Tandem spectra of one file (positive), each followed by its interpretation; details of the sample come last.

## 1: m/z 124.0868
strong (>30%): 83.0608 [C4H7N2+ (C2H3N lost)] 124.0859 [C6H10N3+ precursor]
medium (5-30%): 42.0337 [C2H4N+ (C4H6N2 lost)] 96.0453
Assignment: The ion is C6H10N3+. Elutes at 102.4 min.

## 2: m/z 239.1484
strong (>30%): 45.0340 [C2H5O+ (C8H18O5 lost)] 89.0600 [C4H9O2+ (C6H14O4 lost)]
medium (5-30%): 67.0547 [C5H7+ (C5H16O6 lost)] 70.0652 81.0702 [C6H9+ (C4H14O6 lost)] 91.0535 [C7H7+ (C3H16O6 lost)] 109.1017 [C8H13+ (C2H10O6 lost)] 123.0769 133.0855 [C6H13O3+ (C4H10O3 lost)]
Assignment: C10H23O6+ fits the precursor and fragments; [M+H]+ of C10H22O6. Structure not assigned. Elutes at 102.6 min.

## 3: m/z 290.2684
strong (>30%): 242.2464 [C15H32NO+ (CH4O2 lost)] 290.2679 [C16H36NO3+ precursor]
medium (5-30%): 45.0335 [C2H5O+] 57.0701 [C4H9+] 58.0656 [C3H8N+] 74.0595 [C3H8NO+] 88.0745 97.0653 [C6H9O+ (C10H27NO2 lost)] 100.1114 [C6H14N+ (C10H22O3 lost)] 118.0865 [C5H12NO2+ (C11H24O lost)] 122.0825 129.1015 228.2291
weak (<5%): 56.0485 [C3H6N+] 68.0496 [C4H6N+] 71.0852 [C5H11+] 272.2539
Assignment: The ion is C16H36NO3+. Elutes at 103.1 min.

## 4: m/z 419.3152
strong (>30%): 57.0705 [C4H9+] 71.0855 [C5H11+] 85.1020 [C6H13+] 149.0222 [C8H5O3+]
medium (5-30%): 41.0394 43.0547 [C3H7+] 45.0448 85.0621 86.1056 110.0652 124.0425 127.0731 150.0261 335.2893 378.1969
Assignment: [M+H]+, C26H42O4, CC(CCOC(=O)c1ccccc1C(=O)OCCC(C)CC(C)(C)C)CC(C)(C)C, Bis(3,5,5-trimethylhexyl) phthalate [level 2] The isomer Maxacalcitol (C=C1C(=CC=C2CCCC3(C)C2CCC3C(C)OCCC(C)(C)O)CC(O)CC1O) fits about as well. Elutes at 103.2 min.

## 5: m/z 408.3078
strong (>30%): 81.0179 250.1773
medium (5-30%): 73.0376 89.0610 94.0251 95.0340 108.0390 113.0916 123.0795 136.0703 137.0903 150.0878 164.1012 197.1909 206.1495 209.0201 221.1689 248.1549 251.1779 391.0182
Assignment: Unknown. Elutes at 102.1 min.

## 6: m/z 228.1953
strong (>30%): 55.0539 [C4H7+ (C9H19NO2 lost)] 67.0534 [C5H7+ (C8H19NO2 lost)] 95.0859 [C7H11+ (C6H15NO2 lost)]
medium (5-30%): 69.0689 [C5H9+ (C8H17NO2 lost)] 81.0686 83.0823 109.0974 133.0999 151.1125 [C10H15O+ (C3H11NO lost)] 182.1554 211.1861
weak (<5%): 96.0843
Assignment: The ion is C13H26NO2+. Elutes at 102.6 min.

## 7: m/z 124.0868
strong (>30%): 42.0341 [C2H4N+ (C4H6N2 lost)] 83.0604 [C4H7N2+ (C2H3N lost)] 124.0857 [C6H10N3+ precursor]
medium (5-30%): 107.0635
Assignment: The ion is C6H10N3+. Elutes at 103.0 min.

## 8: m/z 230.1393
strong (>30%): 124.0863 [C6H10N3+ (C6H6N2 lost)] 230.1398 [C12H16N5+ precursor]
medium (5-30%): 44.0501 [C2H6N+ (C10H10N4 lost)] 107.0609 [C6H7N2+ (C6H9N3 lost)] 121.0647 148.0876 [C8H10N3+ (C4H6N2 lost)] 149.0820 [C7H9N4+ (C5H7N lost)]
weak (<5%): 41.0387 [C3H5+ (C9H11N5 lost)] 60.0435 62.0612 66.0339 [C4H4N+ (C8H12N4 lost)] 213.1065
Assignment: The ion is C12H16N5+. Elutes at 102.3 min.

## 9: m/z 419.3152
strong (>30%): 57.0700 [C4H9+] 71.0858 [C5H11+] 85.1017 [C6H13+] 149.0224 [C8H5O3+]
medium (5-30%): 43.0547 [C3H7+] 45.0456 108.0450 127.1477 [C9H19+] 147.1171 304.2668 400.3518
weak (<5%): 293.0760
Assignment: Putatively Bis(3,5,5-trimethylhexyl) phthalate (C26H42O4, [M+H]+): CC(CCOC(=O)c1ccccc1C(=O)OCCC(C)CC(C)(C)C)CC(C)(C)C Stereochemistry is not determined. Elutes at 103.2 min.

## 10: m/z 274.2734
strong (>30%): 274.2727 [C16H36NO2+ precursor]
medium (5-30%): 43.0544 [C3H7+] 57.0697 [C4H9+] 85.1013 [C6H13+ (C10H23NO2 lost)] 86.0601 [C4H8NO+ (C12H28O lost)] 88.0733 213.1167
weak (<5%): 106.0847
Assignment: Ion C16H36NO2+, likely [M+H]+ of C16H35NO2; structure open. Elutes at 101.2 min.
Structure candidates, most likely first: 38% Lauryldiethanolamine, CCCCCCCCCCCCN(CCO)CCO as [M+H]+; 8% Palmitic acid, CCCCCCCCCCCCCCCC(=O)O as [M+NH4]+; 54% something else

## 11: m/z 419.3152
strong (>30%): 57.0701 [C4H9+] 71.0859 [C5H11+] 85.1016 [C6H13+] 149.0229 [C8H5O3+]
medium (5-30%): 43.0549 [C3H7+]
Assignment: Putatively Bis(3,5,5-trimethylhexyl) phthalate (C26H42O4, [M+H]+): CC(CCOC(=O)c1ccccc1C(=O)OCCC(C)CC(C)(C)C)CC(C)(C)C A positional isomer or stereoisomer could give the same spectrum. Elutes at 102.1 min.

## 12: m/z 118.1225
strong (>30%): 44.0502 [C2H6N+ (C4H10O lost)] 58.0654 [C3H8N+ (C3H8O lost)] 59.0732 72.0807 [C4H10N+ (C2H6O lost)] 100.1125 [C6H14N+ (H2O lost)]
medium (5-30%): 45.0340 [C2H5O+ (C4H11N lost)] 74.0970 [C4H12N+ (C2H4O lost)] 118.1222 [C6H16NO+ precursor]
Assignment: Tentative: N,N-Diethylethanolamine (C6H15NO, [M+H]+), CCN(CC)CCO, or a close isomer. Elutes at 103.3 min.

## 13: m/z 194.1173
strong (>30%): 135.0436 [C8H7O2+ (C3H9N lost)]
medium (5-30%): 58.0649 [C3H8N+ (C8H8O2 lost)] 110.0287 152.9020
Assignment: Ion C11H16NO2+, likely [M+H]+ of C11H15NO2; structure open. Elutes at 97.2 min.
Structure candidates for C11H15NO2 [M+H]+, most likely first: 10% 1,3-Benzodioxolylbutanamine, CCC(N)Cc1ccc2c(c1)OCO2; 4% CNC(C)Cc1cccc(C(=O)O)c1 (in silico); 86% something else

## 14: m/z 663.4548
strong (>30%): 495.2637 [C30H40O4P+ (C12H24 lost)] 551.3297 [C34H48O4P+ (C8H16 lost)] 607.3890 [C38H56O4P+ (C4H8 lost)] 663.4530 [C42H64O4P+ precursor]
medium (5-30%): 552.3305 608.3951
Assignment: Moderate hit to Tris(2,4-di-tert-butylphenyl)phosphate, CC(C)(C)c1ccc(OP(=O)(Oc2ccc(C(C)(C)C)cc2C(C)(C)C)Oc2ccc(C(C)(C)C)cc2C(C)(C)C)c(C(C)(C)C)c1; C42H63O4P as [M+H]+. The formula is firmer than the structure. Elutes at 102.3 min.

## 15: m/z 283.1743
strong (>30%): 45.0338 [C2H5O+] 89.0594 [C4H9O2+ (C8H18O5 lost)] 177.0890
medium (5-30%): 86.0604 241.0941
Assignment: [M+H]+ of C12H26O7: Hexaethylene glycol, OCCOCCOCCOCCOCCOCCO, or an isomer much like it. Elutes at 102.8 min.
Structure candidates for C12H26O7 [M+H]+, most likely first: 47% Hexaethylene glycol, OCCOCCOCCOCCOCCOCCO; 53% something else

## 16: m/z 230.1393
strong (>30%): 230.1383 [C12H16N5+ precursor]
medium (5-30%): 82.0657 [C5H8N+ (C7H8N4 lost)] 107.0603 [C6H7N2+ (C6H9N3 lost)] 124.0870 [C6H10N3+ (C6H6N2 lost)] 148.0872 [C8H10N3+ (C4H6N2 lost)] 149.0831
weak (<5%): 42.0362 44.0499 [C2H6N+ (C10H10N4 lost)] 57.0723 59.0613 62.0614 66.0334 [C4H4N+ (C8H12N4 lost)] 123.0911 [C7H11N2+ (C5H5N3 lost)] 189.1122 [C10H13N4+ (C2H3N lost)] 212.1851
Assignment: The ion is C12H16N5+. Elutes at 102.9 min.

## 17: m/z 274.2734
strong (>30%): 57.0700 [C4H9+] 274.2744 [C16H36NO2+ precursor]
medium (5-30%): 44.0479 88.0751 [C4H10NO+ (C12H26O lost)] 228.9303
weak (<5%): 70.0634 85.1005 [C6H13+ (C10H23NO2 lost)]
Assignment: The ion is C16H36NO2+. Elutes at 97.1 min.
Structure candidates, most likely first: 16% Lauryldiethanolamine, CCCCCCCCCCCCN(CCO)CCO as [M+H]+; 5% 2-[2-ethyldecyl(2-hydroxyethyl)amino]ethanol, CCCCCCCCC(CC)CN(CCO)CCO as [M+H]+; 4% Palmitic acid, CCCCCCCCCCCCCCCC(=O)O as [M+NH4]+; 75% something else

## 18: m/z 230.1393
strong (>30%): 124.0871 [C6H10N3+ (C6H6N2 lost)] 230.1402 [C12H16N5+ precursor]
medium (5-30%): 42.0342 [C2H4N+ (C10H12N4 lost)] 43.0550 [C3H7+ (C9H9N5 lost)] 57.0684 58.0637 66.0340 [C4H4N+ (C8H12N4 lost)] 82.0664 107.0618 148.0860 [C8H10N3+ (C4H6N2 lost)] 149.0807 189.1114
weak (<5%): 125.0911 172.0859 [C10H10N3+ (C2H6N2 lost)]
Assignment: The ion is C12H16N5+. Elutes at 102.9 min.

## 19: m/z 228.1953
strong (>30%): 55.0546 [C4H7+ (C9H19NO2 lost)] 67.0541 [C5H7+ (C8H19NO2 lost)] 69.0694 [C5H9+ (C8H17NO2 lost)] 81.0700 [C6H9+ (C7H17NO2 lost)] 95.0861 [C7H11+ (C6H15NO2 lost)] 109.1012 [C8H13+ (C5H13NO2 lost)]
medium (5-30%): 43.0550 [C3H7+ (C10H19NO2 lost)] 57.0710 65.0373 83.0850 [C6H11+ (C7H15NO2 lost)] 93.0703 [C7H9+ (C6H17NO2 lost)] 97.0654 [C6H9O+ (C7H17NO lost)] 107.0863 [C8H11+ (C5H15NO2 lost)] 111.1188 127.0484 133.1003 [C10H13+ (C3H13NO2 lost)] 149.1284 165.1547 186.8565
weak (<5%): 43.0194 87.0447 [C4H7O2+ (C9H19N lost)] 96.0895 98.1019
Assignment: The ion is C13H26NO2+. Elutes at 102.1 min.

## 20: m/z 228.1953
strong (>30%): 55.0547 [C4H7+ (C9H19NO2 lost)] 81.0702 [C6H9+ (C7H17NO2 lost)] 97.1008 [C7H13+ (C6H13NO2 lost)] 109.0992
medium (5-30%): 57.0700 [C4H9+ (C9H17NO2 lost)] 67.0518 69.0703 [C5H9+ (C8H17NO2 lost)] 70.0533 83.0845 [C6H11+ (C7H15NO2 lost)] 85.1023 93.0704 [C7H9+ (C6H17NO2 lost)] 95.0857 [C7H11+ (C6H15NO2 lost)] 105.0675 120.0906 133.1006 [C10H13+ (C3H13NO2 lost)] 147.1159 [C11H15+ (C2H11NO2 lost)] 149.1318 [C11H17+ (C2H9NO2 lost)] 211.1817
weak (<5%): 91.0525 175.1410 184.1132
Assignment: The ion is C13H26NO2+. Elutes at 103.2 min.

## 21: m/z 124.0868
strong (>30%): 42.0344 [C2H4N+ (C4H6N2 lost)] 83.0611 [C4H7N2+ (C2H3N lost)] 124.0864 [C6H10N3+ precursor]
weak (<5%): 55.0188 97.0743
Assignment: The ion is C6H10N3+. Elutes at 103.1 min.

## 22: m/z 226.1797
strong (>30%): 45.0330 [C2H5O+ (C11H19NO lost)] 55.0549 [C4H7+ (C9H17NO2 lost)] 57.0693 [C4H9+ (C9H15NO2 lost)] 67.0540 [C5H7+ (C8H17NO2 lost)] 69.0694 [C5H9+ (C8H15NO2 lost)] 81.0696 [C6H9+ (C7H15NO2 lost)] 83.0857 [C6H11+ (C7H13NO2 lost)] 86.0951 93.0717 95.0851 [C7H11+ (C6H13NO2 lost)] 107.0851 [C8H11+ (C5H13NO2 lost)] 111.0831 121.1005 [C9H13+ (C4H11NO2 lost)] 123.0775 124.1135 138.1272 140.1031 149.1303 165.1233
medium (5-30%): 77.0374 79.0525 96.0892 98.1014 114.0879 127.0719 133.0999 163.1495 197.1022
Assignment: The ion is C13H24NO2+. Elutes at 103.4 min.

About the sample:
Species: Homo sapiens
Mass spectrometer: 6545 Q-TOF LC/MS
Dose: 5 uL injection
Study: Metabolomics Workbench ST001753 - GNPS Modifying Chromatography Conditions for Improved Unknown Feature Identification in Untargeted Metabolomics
